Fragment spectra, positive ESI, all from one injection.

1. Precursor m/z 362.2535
83.050 205 C5H7O+
95.086 193 C7H11+
97.065 206 C6H9O+
101.060 364 C5H9O2+
107.086 166 C8H11+
109.102 164 C8H13+
111.044 999 C6H7O2+
115.076 555 C6H11O2+
121.101 162
129.055 564 C6H9O3+
135.117 309
143.070 551 C7H11O3+
147.065 155 C6H11O4+
153.127 427 C10H17O+
161.081 555 C7H13O4+
185.154 260 C11H21O2+ (loss of C7H15NO4)
281.175 148
331.212 158 C17H31O6+ (loss of CH5N)
-> C18H36NO6+; most likely C18H32O6 as [M+NH4]+. No structure assigned. Estimated probability 0.97. Elutes at 10.4 min.

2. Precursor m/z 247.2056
95.086 256 C7H11+ (loss of C10H16O)
107.086 294 C8H11+ (loss of C9H16O)
109.065 994 C7H9O+ (loss of C10H18)
109.102 194 C8H13+ (loss of C9H14O)
119.086 254 C9H11+ (loss of C8H16O)
121.101 181
123.117 392
124.087 862
133.101 159
137.096 135
151.112 166 C10H15O+ (loss of C7H12)
159.117 125 C12H15+ (loss of C5H12O)
173.133 162 C13H17+ (loss of C4H10O)
177.164 114 C13H21+ (loss of C4H6O)
187.148 128 C14H19+ (loss of C3H8O)
189.164 334 C14H21+ (loss of C3H6O)
229.195 381 C17H25+ (loss of H2O)
247.206 999 precursor
-> The ion is C17H27O+. Estimated probability 1.00. Elutes at 11.0 min.

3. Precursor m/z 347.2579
81.070 239 C6H9+
95.086 478 C7H11+
107.086 404 C8H11+
109.065 313 C7H9O+
109.102 715 C8H13+
119.086 307 C9H11+
121.101 586
123.044 268 C7H7O2+
123.081 999
123.117 319
133.101 411
135.117 314
137.096 282
149.096 331
151.111 218 C10H15O+ (loss of C12H20O2)
159.117 250 C12H15+ (loss of C10H20O3)
173.132 265 C13H17+ (loss of C9H18O3)
347.258 375 precursor
-> The ion is C22H35O3+. Estimated probability 1.00. Elutes at 10.9 min.

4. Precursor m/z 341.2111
81.071 575 C6H9+
83.086 394 C6H11+
95.086 828 C7H11+
97.102 351 C7H13+
107.086 581 C8H11+
109.102 999 C8H13+
119.086 410 C9H11+
121.101 764
123.081 574
123.117 655
133.101 321
135.117 315
137.096 455
161.096 309 C11H13O+ (loss of C11H16O2)
187.112 333 C13H15O+ (loss of C9H14O2)
267.174 586 C19H23O+ (loss of C3H6O2)
281.190 365
341.212 795 precursor
-> The ion is C22H29O3+. Estimated probability 0.99. Elutes at 10.9 min.

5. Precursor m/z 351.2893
81.070 375 C6H9+
83.086 392 C6H11+
95.086 736 C7H11+
97.065 270 C6H9O+
97.102 281 C7H13+
107.086 462 C8H11+
109.065 251
109.102 999 C8H13+
111.081 273 C7H11O+
119.086 364 C9H11+
121.101 660
123.081 832
123.117 619
133.101 284
135.117 320
137.096 683
155.107 353 C9H15O2+ (loss of C13H24O)
305.284 290
-> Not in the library, but it fragments like FA 20:3 offset by +44.0262 = +C2H4O. So [M+H]+ of C22H38O3. The scaffold is a hypothesis. Elutes at 10.6 min.

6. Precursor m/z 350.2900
85.102 527 C6H13+
87.045 999 C4H7O2+
89.060 724
95.086 120 C7H11+
103.039 830 C4H7O3+
103.076 893 C5H11O2+
107.071 401 C4H11O3+
109.101 131 C8H13+
119.071 285 C5H11O3+
121.101 77
123.081 89
133.086 151
147.065 229 C6H11O4+
151.097 689 C6H15O4+ (loss of C12H25NO)
165.076 146 C6H13O5+ (loss of C12H27N)
165.127 79 C11H17O+ (loss of C7H23NO4)
332.266 240
333.301 177
-> C18H40NO5+; most likely C18H36O5 as [M+NH4]+. No structure assigned. Estimated probability 0.97. Elutes at 10.8 min.

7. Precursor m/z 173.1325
91.055 14 C7H7+ (loss of C6H10)
95.086 44 C7H11+ (loss of C6H6)
97.065 14
100.112 17
103.076 18
105.070 13
109.102 17 C8H13+ (loss of C5H4)
119.086 65 C9H11+ (loss of C4H6)
129.070 13
131.086 163 C10H11+ (loss of C3H6)
133.101 17
137.096 17
143.085 73 C11H11+ (loss of C2H6)
144.093 21
145.101 116 C11H13+ (loss of C2H4)
158.109 341 C12H14+•
171.117 14
173.132 999 precursor
-> The ion is C13H17+. Estimated probability 1.00. Elutes at 10.5 min.

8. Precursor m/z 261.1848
93.070 75 C7H9+ (loss of C10H16O2)
95.086 140 C7H11+ (loss of C10H14O2)
107.086 215 C8H11+ (loss of C9H14O2)
109.101 80 C8H13+ (loss of C9H12O2)
119.086 126 C9H11+ (loss of C8H14O2)
121.101 150
123.081 999
133.101 155
145.101 265 C11H13+ (loss of C6H12O2)
147.117 169
159.117 574 C12H15+ (loss of C5H10O2)
173.132 66 C13H17+ (loss of C4H8O2)
185.132 242 C14H17+ (loss of C3H8O2)
201.164 448 C15H21+ (loss of C2H4O2)
203.143 91 C14H19O+ (loss of C3H6O)
225.164 150 C17H21+ (loss of 2 H2O)
243.174 449 C17H23O+ (loss of H2O)
261.185 720 precursor
-> The ion is C17H25O2+. Estimated probability 0.99. Elutes at 10.2 min.

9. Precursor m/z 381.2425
81.070 412 C6H9+
83.086 280 C6H11+
93.070 234 C7H9+
95.086 852 C7H11+
107.086 450 C8H11+
109.065 237 C7H9O+
109.102 999 C8H13+
119.086 532 C9H11+
121.101 536
123.081 861
123.117 546
133.101 322
135.117 296
149.132 361 C11H17+
345.280 236
351.232 412
363.290 285
381.246 260 precursor
-> Tentative composition C25H33O3+. Estimated probability 0.82. Elutes at 10.6 min.

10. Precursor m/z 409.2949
81.071 224 C6H9+
83.086 179 C6H11+
93.070 162 C7H9+
95.086 460 C7H11+
97.065 265 C6H9O+
107.086 321 C8H11+
109.065 207 C7H9O+
109.102 590 C8H13+
111.081 194 C7H11O+
119.086 233 C9H11+
121.101 392
123.081 999
123.117 304
133.101 213
135.117 205
137.096 286
139.075 156 C8H11O2+
149.132 154 C11H17+
-> The ion is C24H41O5+. Estimated probability 1.00. Elutes at 10.5 min.

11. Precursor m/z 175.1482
79.055 11
81.071 37
83.086 13
91.055 31
93.070 23
95.086 42 C7H11+ (loss of C6H8)
105.070 94 C8H9+ (loss of C5H10)
107.086 28
119.086 377 C9H11+ (loss of C4H8)
121.101 13
131.086 14
133.101 999
145.101 17
147.117 83
157.101 26
160.125 15
173.133 11
175.148 721 precursor
-> The ion is C13H19+. Estimated probability 1.00. Elutes at 10.4 min.

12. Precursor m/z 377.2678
81.071 141 C6H9+
83.086 101 C6H11+
93.070 112 C7H9+
95.086 244 C7H11+
107.086 215 C8H11+
109.065 150 C7H9O+
109.102 274 C8H13+
119.086 162 C9H11+
121.101 244
123.081 735
123.117 155
133.101 151
135.117 110
137.096 128
143.016 216
147.117 103
163.112 102 C11H15O+
377.268 999 precursor
-> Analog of 5-(1,2,4a,5-tetramethyl-7-oxo-3,4,8,8a-tetrahydro-2H-naphthalen-1-yl)-3-methylpentanoic acid (CC1=CC(=O)CC2C1(C)CCC(C)C2(C)CCC(C)CC(=O)O); mass difference +56.0262, +C3H4O. Ion C23H37O4+, neutral C23H36O4. The formula is firmer than the structure. Elutes at 10.4 min.

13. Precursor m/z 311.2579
81.071 400 C6H9+
83.086 249 C6H11+
93.070 203 C7H9+
95.086 754 C7H11+
107.086 345 C8H11+
109.102 999 C8H13+
111.081 193 C7H11O+
119.086 254 C9H11+ (loss of C10H24O3)
121.101 554
123.081 430
123.117 477
133.101 199
135.117 229
137.133 217 C10H17+ (loss of C9H18O3)
149.133 221 C11H17+ (loss of C8H18O3)
157.041 396
217.086 189
293.247 258 C19H33O2+ (loss of H2O)
-> The ion is C19H35O3+. Estimated probability 1.00. Elutes at 10.5 min.

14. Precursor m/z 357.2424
81.071 61 C6H9+
95.086 199 C7H11+
107.086 69 C8H11+
109.101 102 C8H13+
119.086 64 C9H11+
121.101 77
123.081 103
133.101 51
137.096 55
159.117 59 C12H15+ (loss of C11H18O3)
189.128 56 C13H17O+ (loss of C10H16O2)
201.127 50
221.133 64
241.159 81 C17H21O+ (loss of C6H12O2)
277.195 189 C21H25+ (loss of C2H8O3)
295.206 999 C21H27O+ (loss of C2H6O2)
325.215 63
357.242 122 precursor
-> The ion is C23H33O3+. Likely class: Steroids and steroid derivatives. Estimated probability 0.99. Elutes at 10.9 min.

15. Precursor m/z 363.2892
81.071 397 C6H9+
83.086 283 C6H11+
95.086 738 C7H11+
107.086 514 C8H11+
109.065 286 C7H9O+
109.102 999 C8H13+
119.086 429 C9H11+
121.101 597
123.081 911
123.117 423
133.101 390
135.117 327
137.096 243
147.117 278
149.096 250
149.132 248 C11H17+
289.216 689
345.242 270
-> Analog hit: FA 20:3 | [M+H]+ | delta +56.0262 | +C3H4O. Formula C23H38O3, [M+H]+. The link is tentative. Elutes at 10.9 min.

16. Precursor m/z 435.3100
81.071 156 C6H9+
93.070 109 C7H9+
95.086 294 C7H11+
97.065 123 C6H9O+
107.086 251 C8H11+
109.065 155 C7H9O+
109.102 311 C8H13+
119.086 166 C9H11+
121.101 306
123.081 999
123.117 149
133.101 175
135.117 137
137.096 146
147.117 106
159.117 120 C12H15+
163.112 112 C11H15O+
435.308 274 precursor
-> Tentative composition C26H43O5+. Estimated probability 0.65. Elutes at 10.7 min.

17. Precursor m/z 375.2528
81.071 238 C6H9+
95.086 385 C7H11+
97.065 217 C6H9O+
107.086 287 C8H11+
109.065 226 C7H9O+
109.102 403 C8H13+
119.086 245 C9H11+
121.101 356
123.081 732
123.117 194
133.101 226
135.117 193
137.096 267
147.117 162
149.096 179
159.117 187 C12H15+
163.112 167 C11H15O+
375.253 999 precursor
-> Level 3: related to the [M+H]+ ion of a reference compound, CC(C(=O)O)C1CCC2(C)C3C(=O)C=C4C(CCC(=O)C4(C)C)C3(C)CCC12C, with -C2H2 (-26.0157 Da). So [M+H]+ of C23H34O4. Treat the relationship as a lead only. Elutes at 10.6 min.

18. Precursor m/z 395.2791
81.070 300 C6H9+
83.086 168 C6H11+
93.070 167 C7H9+
95.086 571 C7H11+
97.065 211 C6H9O+
107.086 387 C8H11+
109.065 259 C7H9O+
109.102 709 C8H13+
119.086 263 C9H11+
121.101 468
123.081 999
123.117 377
125.096 183 C8H13O+
133.101 239
135.117 238
137.096 236
147.117 184
149.133 211 C11H17+
-> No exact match. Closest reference: MG 18:3 ([M+H]+ 353.2686), shifted by +42.0106 (+C2H2O). So [M+H]+ of C23H38O5. The link is tentative. Elutes at 10.4 min.

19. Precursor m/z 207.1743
81.070 102 C6H9+ (loss of C8H14O)
95.086 183 C7H11+ (loss of C7H12O)
105.070 99 C8H9+ (loss of C6H14O)
107.086 155 C8H11+ (loss of C6H12O)
109.102 154 C8H13+ (loss of C6H10O)
111.081 82 C7H11O+ (loss of C7H12)
119.086 402 C9H11+ (loss of C5H12O)
121.101 135
123.081 127
123.117 398
133.101 245
147.117 169
149.096 94
149.133 219 C11H17+ (loss of C3H6O)
171.117 94
175.148 148 C13H19+ (loss of CH4O)
189.164 290 C14H21+ (loss of H2O)
207.174 999 precursor
-> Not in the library, but it fragments like b-Caryophyllene oxide (C=C1CCC2OC2(C)CCC2C1CC2(C)C) offset by -14.0157 = -CH2. Ion C14H23O+, neutral C14H22O. Likely change: one CH2 fewer (demethylated form or lower homolog). Treat the relationship as a lead only. Elutes at 10.5 min.

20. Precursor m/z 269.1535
79.055 21
93.070 22
95.086 32
105.070 74 C8H9+ (loss of C10H12O2)
107.086 36
109.101 37
119.086 21
121.065 30
123.081 49
133.065 535 C9H9O+ (loss of C9H12O)
135.080 89
157.101 55 C12H13+ (loss of C6H8O2)
163.075 999 C10H11O2+ (loss of C8H10)
223.148 42 C17H19+ (loss of CH2O2)
227.143 112 C16H19O+ (loss of C2H2O)
228.232 35
251.143 27
269.153 900 precursor
-> The ion is C18H21O2+. Estimated probability 0.97. Elutes at 10.6 min.

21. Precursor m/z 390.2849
81.071 277 C6H9+
83.086 306 C6H11+
95.086 437 C7H11+
97.065 486 C6H9O+
99.045 492 C5H7O2+
101.060 448 C5H9O2+
107.086 298 C8H11+
109.102 383 C8H13+
111.044 999 C6H7O2+
111.081 306 C7H11O+
115.076 739 C6H11O2+
121.101 379
123.081 281
129.055 621 C6H9O3+
129.091 464 C7H13O2+
143.070 677 C7H11O3+
161.081 693 C7H13O4+
163.148 267 C12H19+
-> C20H40NO6+; most likely C20H36O6 as [M+NH4]+. No structure assigned. Likely class: Fatty Acyls. Estimated probability 0.93. Elutes at 10.7 min.

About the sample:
Source given for the study: environmental samples
Mass spectrometer: Q Exactive
Extract: PPL solid-phase extraction
Material: seawater dissolved organic matter
Method: positive mode
Data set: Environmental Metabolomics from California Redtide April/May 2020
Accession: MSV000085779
